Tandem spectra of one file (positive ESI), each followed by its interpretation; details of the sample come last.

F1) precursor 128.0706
- Abundant (>20%): 69.0705 [C5H9+ (CHNO2 lost)] / 82.0656 [C5H8N+ (CH2O2 lost)] / 84.0448 [C4H6NO+ (C2H4O lost)] / 100.0760 [C5H10NO+ (CO lost)] / 128.0707 [C6H10NO2+ precursor]
- Less abundant (5-20%): 55.0550 [C4H7+ (C2H3NO2 lost)] / 57.0455 / 57.0707 [C4H9+ (C2HNO2 lost)] / 71.0497 [C4H7O+ (C2H3NO lost)] / 73.0653 [C4H9O+ (C2HNO lost)] / 83.0608 / 83.0860 / 86.0605 [C4H8NO+ (C2H2O lost)] / 86.0969 / 87.0445 [C4H7O2+ (C2H3N lost)] / 110.0239 / 110.0602 [C6H8NO+ (H2O lost)] / 111.1170
Interpretation: Ion formula C6H10NO2+; adduct and structure open. (p = 1.00). RT = 9.7 min Energy setting: 30.

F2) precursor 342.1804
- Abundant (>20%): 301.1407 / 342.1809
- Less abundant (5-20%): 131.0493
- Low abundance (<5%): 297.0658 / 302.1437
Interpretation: Unassigned. RT = 9.7 min Energy setting: 30.

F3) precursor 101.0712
- Abundant (>20%): 58.0295 [C2H4NO+ (C2H5N lost)] / 60.0451 [C2H6NO+ (C2H3N lost)] / 69.0341 / 85.0287
- Less abundant (5-20%): 56.0502 [C3H6N+ (CH3NO lost)] / 61.0403 / 74.0605 [C3H8NO+ (HCN lost)] / 82.0656 / 98.0603
Interpretation: Ion formula C4H9N2O+; adduct and structure open. (p = 0.99). RT = 9.7 min Energy setting: 30.

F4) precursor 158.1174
- Abundant (>20%): 70.0657 [C4H8N+ (C4H8O2 lost)] / 72.0814 [C4H10N+ (C4H6O2 lost)] / 112.0759 [C6H10NO+ (C2H6O lost)] / 112.1123 [C7H14N+ (CH2O2 lost)] / 116.0708 [C5H10NO2+ (C3H6 lost)] / 125.0025 / 146.9611 / 158.1163 [C8H16NO2+ precursor]
- Less abundant (5-20%): 55.9352 / 95.0858 [C7H11+ (CH5NO2 lost)] / 97.0079 / 117.9596 / 118.0863 [C5H12NO2+ (C3H4 lost)] / 128.9509 / 135.9699 / 140.0705 / 141.0182 / 153.9557
Interpretation: Likely formula C8H15NO2 ([M+H]+, ion C8H16NO2+). (p = 0.94). RT = 9.7 min Energy setting: 30.

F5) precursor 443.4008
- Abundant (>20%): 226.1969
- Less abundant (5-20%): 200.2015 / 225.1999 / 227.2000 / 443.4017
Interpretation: Unassigned. RT = 9.7 min Energy setting: 30.

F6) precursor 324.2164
- Abundant (>20%): 57.0706 [C4H9+] / 149.0232 [C8H5O3+ (C10H25NO lost)]
- Less abundant (5-20%): 70.0488 / 131.8605 / 131.8718 / 236.2009 [C15H26NO+ (C3H4O3 lost)] / 284.2931 / 292.8986
Interpretation: Ion formula C18H30NO4+; adduct and structure open. Class: Benzene and substituted derivatives. (p = 0.96). RT = 9.7 min Energy setting: 30.

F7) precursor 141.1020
- Abundant (>20%): 100.0760 [C5H10NO+ (C2H3N lost)]
Interpretation: Ion formula C7H13N2O+; adduct and structure open. (p = 1.00). RT = 9.7 min Energy setting: 30.

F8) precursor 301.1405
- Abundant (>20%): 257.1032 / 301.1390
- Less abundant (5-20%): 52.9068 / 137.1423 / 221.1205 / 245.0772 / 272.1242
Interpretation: Unassigned. RT = 9.7 min Energy setting: 30.

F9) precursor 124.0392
- Abundant (>20%): 96.0447 [C5H6NO+ (CO lost)] / 124.0393 [C6H6NO2+ precursor]
- Less abundant (5-20%): 80.0499 [C5H6N+ (CO2 lost)] / 82.0656 / 84.0448 / 97.0287 [C5H5O2+ (HCN lost)]
- Low abundance (<5%): 56.9655 / 68.0501 [C4H6N+ (C2O2 lost)] / 79.0185 [C5H3O+ (CH3NO lost)] / 79.0547 / 81.0147 / 81.0704 / 88.0235 / 90.0199 / 95.0494 / 96.0810 / 107.0606 / 112.0394
Interpretation: Ion formula C6H6NO2+; adduct and structure open. (p = 1.00). RT = 9.7 min Energy setting: 30.
Possible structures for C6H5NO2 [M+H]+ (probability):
nicotinic acid, O=C(O)c1cccnc1 (30%)
not listed (70%)

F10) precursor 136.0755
- Abundant (>20%): 55.0186 [C3H3O+ (C5H7N lost)] / 73.0290 / 81.0704 [C6H9+ (C2HNO lost)] / 91.0546 [C7H7+ (CH3NO lost)] / 95.0859 / 107.0857 / 118.0650 [C8H8N+ (H2O lost)]
- Less abundant (5-20%): 55.0550 [C4H7+ (C4H3NO lost)] / 65.0062 / 72.0814 / 73.0653 / 93.0702 [C7H9+ (HNCO lost)] / 94.0405 / 109.0650 [C7H9O+ (HCN lost)] / 109.0763 / 110.0353 / 119.0165 / 119.0356
Interpretation: Ion formula C8H10NO+; adduct and structure open. (p = 0.99). RT = 9.8 min Energy setting: 30.

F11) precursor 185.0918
- Abundant (>20%): 98.0603 [C5H8NO+ (C3H5NO2 lost)] / 117.9800 / 126.0551 [C6H8NO2+ (C2H5NO lost)] / 132.9669 / 140.0705 [C7H10NO2+ (CH3NO lost)] / 144.0655 [C6H10NO3+ (C2H3N lost)] / 149.0709 [C8H9N2O+ (2 H2O lost)] / 167.0814 [C8H11N2O2+ (H2O lost)] / 185.0923 [C8H13N2O3+ precursor]
- Less abundant (5-20%): 70.0658 [C4H8N+ (C4H5NO3 lost)] / 84.0449 [C4H6NO+ (C4H7NO2 lost)] / 84.9602 / 88.0220 / 114.9564 / 115.9640 / 116.9721 / 137.0710 [C7H9N2O+ (CH4O2 lost)] / 161.9693
Interpretation: Ion formula C8H13N2O3+; adduct and structure open. (p = 0.98). RT = 9.8 min Energy setting: 30.

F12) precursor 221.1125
- Abundant (>20%): 104.1072 [C5H14NO+ (C3H3NO4 lost)] / 162.0760 [C6H12NO4+ (C2H5NO lost)] / 203.1025 [C8H15N2O4+ (H2O lost)]
- Less abundant (5-20%): 72.0449 [C3H6NO+ (C5H11NO4 lost)] / 90.0551 [C3H8NO2+ (C5H9NO3 lost)] / 102.0552 [C4H8NO2+ (C4H9NO3 lost)] / 116.0707 [C5H10NO2+ (C3H7NO3 lost)] / 119.0492 / 132.0655 [C5H10NO3+ (C3H7NO2 lost)] / 144.0652 [C6H10NO3+ (C2H7NO2 lost)] / 157.9739 / 163.0385 / 178.1228 / 180.0648 / 204.0658 / 204.1050
- Low abundance (<5%): 58.0658 [C3H8N+ (C5H9NO5 lost)] / 198.9775
Interpretation: Likely formula C8H16N2O5 ([M+H]+, ion C8H17N2O5+). (p = 0.85). RT = 9.8 min Energy setting: 30.
Possible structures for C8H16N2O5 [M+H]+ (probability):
5-amino-2-(2,3-dihydroxypropylamino)-5-oxopentanoic acid, NC(=O)CCC(NCC(O)CO)C(=O)O (8%)
CC(NC(CCC(N)=O)C(=O)O)C(O)O (6%)
not listed (86%)

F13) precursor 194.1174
- Abundant (>20%): 135.0440 [C8H7O2+ (C3H9N lost)] / 194.1174 [C11H16NO2+ precursor]
- Less abundant (5-20%): 58.0659 [C3H8N+ (C8H8O2 lost)] / 111.9684 / 129.9789 / 153.0408 / 177.0543
- Low abundance (<5%): 88.0397 [C3H6NO2+ (C8H10 lost)] / 91.0545 [C7H7+ (C4H9NO2 lost)] / 112.9668 / 120.0810 [C8H10N+ (C3H6O2 lost)] / 133.0287 / 134.0813 / 145.0279 / 148.0754 [C9H10NO+ (C2H6O lost)] / 148.1120 [C10H14N+ (CH2O2 lost)] / 149.0594 [C9H9O2+ (C2H7N lost)] / 170.9731
Interpretation: Ion formula C11H16NO2+; adduct and structure open. (p = 0.99). RT = 9.8 min Energy setting: 30.

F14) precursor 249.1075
- Abundant (>20%): 72.0450 [C3H6NO+ (C6H11NO5 lost)] / 231.0973 [C9H15N2O5+ (H2O lost)]
- Less abundant (5-20%): 58.0659 [C3H8N+ (C6H9NO6 lost)] / 98.0604 [C5H8NO+ (C4H9NO5 lost)] / 158.0813 [C7H12NO3+ (C2H5NO3 lost)] / 160.0605 [C6H10NO4+ (C3H7NO2 lost)] / 172.0600 [C7H10NO4+ (C2H7NO2 lost)] / 186.0760 [C8H12NO4+ (CH5NO2 lost)] / 190.0712 [C7H12NO5+ (C2H5NO lost)] / 232.0808 / 232.1020
- Low abundance (<5%): 168.0656 [C8H10NO3+ (CH7NO3 lost)]
Interpretation: Likely formula C9H16N2O6 ([M+H]+, ion C9H17N2O6+). (p = 0.86). RT = 9.8 min Energy setting: 30.

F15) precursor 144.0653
- Abundant (>20%): 98.0603 [C5H8NO+ (CH2O2 lost)] / 99.0443 [C5H7O2+ (CH3NO lost)] / 144.0653 [C6H10NO3+ precursor]
- Less abundant (5-20%): 70.0657 [C4H8N+ (C2H2O3 lost)] / 71.0497 [C4H7O+ (C2H3NO2 lost)] / 79.0183 [C5H3O+ (CH7NO2 lost)] / 81.0339 [C5H5O+ (CH5NO2 lost)] / 84.0448 [C4H6NO+ (C2H4O2 lost)] / 85.0288 [C4H5O2+ (C2H5NO lost)] / 88.0235 / 98.0967 / 102.0552 [C4H8NO2+ (C2H2O lost)] / 102.0916 / 120.0237 / 121.9662 / 125.0234 / 126.0550 [C6H8NO2+ (H2O lost)] / 127.0389 [C6H7O3+ (NH3 lost)]
Interpretation: Ion formula C6H10NO3+; adduct and structure open. (p = 0.98). RT = 9.8 min Energy setting: 30.

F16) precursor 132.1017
- Abundant (>20%): 86.0969 [C5H12N+ (CH2O2 lost)]
- Less abundant (5-20%): 88.0046 / 97.0098 / 98.0075 / 132.1018 [C6H14NO2+ precursor]
- Low abundance (<5%): 89.0023
Interpretation: Likely formula C6H13NO2 ([M+H]+, ion C6H14NO2+). Class: Carboxylic acids and derivatives. (p = 0.99). RT = 9.8 min Energy setting: 30.
Possible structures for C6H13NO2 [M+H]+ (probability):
Leucine, CC(C)CC(N)C(=O)O (13%)
Isoleucine, CCC(C)C(N)C(=O)O (6%)
Norleucine, CCCCC(N)C(=O)O (4%)
not listed (77%)

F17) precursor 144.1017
- Abundant (>20%): 98.0604 [C5H8NO+ (C2H6O lost)] / 99.0443 [C5H7O2+ (C2H7N lost)] / 144.1018 [C7H14NO2+ precursor]
- Less abundant (5-20%): 70.0658 [C4H8N+ (C3H6O2 lost)] / 71.0497 [C4H7O+ (C3H7NO lost)] / 79.0183 [C5H3O+ (C2H11NO lost)] / 84.0448 [C4H6NO+ (C3H8O lost)] / 85.0288 [C4H5O2+ (C3H9N lost)] / 88.0236 / 98.0967 [C6H12N+ (CH2O2 lost)] / 102.0552 [C4H8NO2+ (C3H6 lost)] / 102.0916 [C5H12NO+ (C2H2O lost)] / 120.0239 / 121.9662 / 126.0549 / 127.0390
- Low abundance (<5%): 125.0233
Interpretation: Ion formula C7H14NO2+; adduct and structure open. (p = 0.99). RT = 9.8 min Energy setting: 30.

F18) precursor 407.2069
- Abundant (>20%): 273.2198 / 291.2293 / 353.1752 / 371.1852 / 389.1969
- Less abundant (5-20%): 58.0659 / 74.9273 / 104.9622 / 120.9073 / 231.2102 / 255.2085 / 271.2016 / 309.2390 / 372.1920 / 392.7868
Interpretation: No annotation. RT = 9.9 min Energy setting: 30.

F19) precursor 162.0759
- Abundant (>20%): 57.0706 [C4H9+ (C2H3NO4 lost)] / 74.0607 [C3H8NO+ (C3H4O3 lost)] / 84.0448 [C4H6NO+ (C2H6O3 lost)] / 88.0397 [C3H6NO2+ (C3H6O2 lost)] / 98.0601 [C5H8NO+ (CH2O2 + H2O lost)] / 102.0551 [C4H8NO2+ (C2H4O2 lost)] / 116.0708 [C5H10NO2+ (CH2O2 lost)] / 117.0551 [C5H9O3+ (CH3NO lost)] / 118.0652 / 120.0655 [C4H10NO3+ (C2H2O lost)] / 120.0808 / 121.0649 / 134.0600 / 134.0811 [C5H12NO3+ (CO lost)] / 138.0340 / 139.9818 / 144.0654 [C6H10NO3+ (H2O lost)] / 162.0765 [C6H12NO4+ precursor]
Interpretation: Likely formula C6H11NO4 ([M+H]+, ion C6H12NO4+). Class: Carboxylic acids and derivatives. (p = 0.94). RT = 9.9 min Energy setting: 30.

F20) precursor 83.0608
- Abundant (>20%): 56.0502 [C3H6N+ (HCN lost)] / 83.0608 [C4H7N2+ precursor]
- Less abundant (5-20%): 55.0550
- Low abundance (<5%): 74.0969
Interpretation: Likely formula C4H6N2 ([M+H]+, ion C4H7N2+). (p = 0.93). RT = 9.9 min Energy setting: 30.
Possible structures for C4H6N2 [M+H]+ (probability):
Fomepizole, Cc1cn[nH]c1 (48%)
4-methylimidazole, Cc1cnc[nH]1 (6%)
not listed (46%)

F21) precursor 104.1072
- Abundant (>20%): 58.0659 [C3H8N+ (C2H6O lost)] / 104.1073 [C5H14NO+ precursor]
- Less abundant (5-20%): 60.0815 [C3H10N+ (C2H4O lost)] / 86.0605 / 87.0445
Interpretation: Ion formula C5H14NO+; adduct and structure open. Class: Organonitrogen compounds. (p = 1.00). RT = 10.0 min Energy setting: 30.

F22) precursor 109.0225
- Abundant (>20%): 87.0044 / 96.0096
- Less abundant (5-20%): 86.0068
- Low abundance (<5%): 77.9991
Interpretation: Unknown. RT = 10.0 min Energy setting: 30.

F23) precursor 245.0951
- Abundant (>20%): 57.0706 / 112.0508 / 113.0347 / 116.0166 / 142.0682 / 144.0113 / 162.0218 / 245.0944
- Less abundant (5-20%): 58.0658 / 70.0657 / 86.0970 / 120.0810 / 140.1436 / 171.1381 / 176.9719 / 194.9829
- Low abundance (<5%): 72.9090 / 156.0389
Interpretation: No confident match or formula. RT = 10.0 min Energy setting: 30.

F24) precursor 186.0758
- Abundant (>20%): 81.0703 [C6H9+ (C2H3NO4 lost)] / 84.0449 [C4H6NO+ (C4H6O3 lost)] / 88.0219 / 98.0604 [C5H8NO+ (C3H4O3 lost)] / 114.0553 [C5H8NO2+ (C3H4O2 lost)] / 126.0551 [C6H8NO2+ (C2H4O2 lost)] / 140.0704 [C7H10NO2+ (CH2O2 lost)] / 140.1068 / 140.1431 / 144.0653 [C6H10NO3+ (C2H2O lost)] / 149.0708 / 167.0811 / 186.0757 [C8H12NO4+ precursor]
- Less abundant (5-20%): 83.0862 [C6H11+ (C2HNO4 lost)] / 112.0759 [C6H10NO+ (C2H2O3 lost)] / 123.1170 / 158.0813 [C7H12NO3+ (CO lost)] / 181.9506
Interpretation: Ion formula C8H12NO4+; adduct and structure open. (p = 0.99). RT = 10.0 min Energy setting: 30.

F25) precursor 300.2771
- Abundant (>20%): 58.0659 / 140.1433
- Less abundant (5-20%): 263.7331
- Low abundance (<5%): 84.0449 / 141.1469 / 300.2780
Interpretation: No confident match or formula. RT = 10.0 min Energy setting: 30.

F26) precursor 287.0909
- Abundant (>20%): 183.0287 [C8H7O5+ (C8H8 lost)] / 287.0912 [C16H15O5+ precursor]
- Less abundant (5-20%): 131.0493 [C9H7O+ (C7H8O4 lost)]
Interpretation: Likely formula C16H14O5 ([M+H]+, ion C16H15O5+). (p = 0.99). RT = 10.1 min Energy setting: 30.

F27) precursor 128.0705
- Abundant (>20%): 69.0705 [C5H9+ (CHNO2 lost)] / 82.0656 [C5H8N+ (CH2O2 lost)] / 84.0448 [C4H6NO+ (C2H4O lost)] / 100.0760 [C5H10NO+ (CO lost)] / 128.0706 [C6H10NO2+ precursor]
- Less abundant (5-20%): 55.0550 [C4H7+ (C2H3NO2 lost)] / 57.0455 / 57.0706 [C4H9+ (C2HNO2 lost)] / 73.0653 [C4H9O+ (C2HNO lost)] / 83.0497 [C5H7O+ (CH3NO lost)] / 83.0609 / 83.0860 / 86.0605 [C4H8NO+ (C2H2O lost)] / 86.0969 / 87.0444 [C4H7O2+ (C2H3N lost)] / 110.0239 / 110.0603 [C6H8NO+ (H2O lost)] / 111.1171
Interpretation: Ion formula C6H10NO2+; adduct and structure open. (p = 1.00). RT = 10.1 min Energy setting: 30.

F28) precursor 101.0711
- Abundant (>20%): 58.0295 [C2H4NO+ (C2H5N lost)] / 60.0451 [C2H6NO+ (C2H3N lost)] / 69.0341
- Less abundant (5-20%): 56.0502 [C3H6N+ (CH3NO lost)] / 61.0403 / 74.0606 [C3H8NO+ (HCN lost)] / 82.0654 / 85.0288
Interpretation: Ion formula C4H9N2O+; adduct and structure open. (p = 0.99). RT = 10.1 min Energy setting: 30.

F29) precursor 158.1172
- Abundant (>20%): 70.0657 [C4H8N+ (C4H8O2 lost)] / 72.0813 [C4H10N+ (C4H6O2 lost)] / 112.0759 [C6H10NO+ (C2H6O lost)] / 112.1123 [C7H14N+ (CH2O2 lost)] / 116.0707 [C5H10NO2+ (C3H6 lost)] / 125.0025 / 158.1163 [C8H16NO2+ precursor]
- Less abundant (5-20%): 55.9351 / 95.0859 [C7H11+ (CH5NO2 lost)] / 115.9644 / 117.9596 / 128.9506 / 133.9745 / 135.9698 / 140.0705 / 141.0182 / 146.9612 / 153.9556
Interpretation: Likely formula C8H15NO2 ([M+H]+, ion C8H16NO2+). (p = 0.94). RT = 10.1 min Energy setting: 30.

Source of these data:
Source: Mus musculus
Instrument: Thermo Q Exactive Orbitrap
Time: day 21 after surgery
Method: positive mode
Material: kidney
Treatment: sham surgery
Strain: C57BL/6
This injection: chromatography: Reversed phase; ACQUITY UPLC® HSS T3 column
Project: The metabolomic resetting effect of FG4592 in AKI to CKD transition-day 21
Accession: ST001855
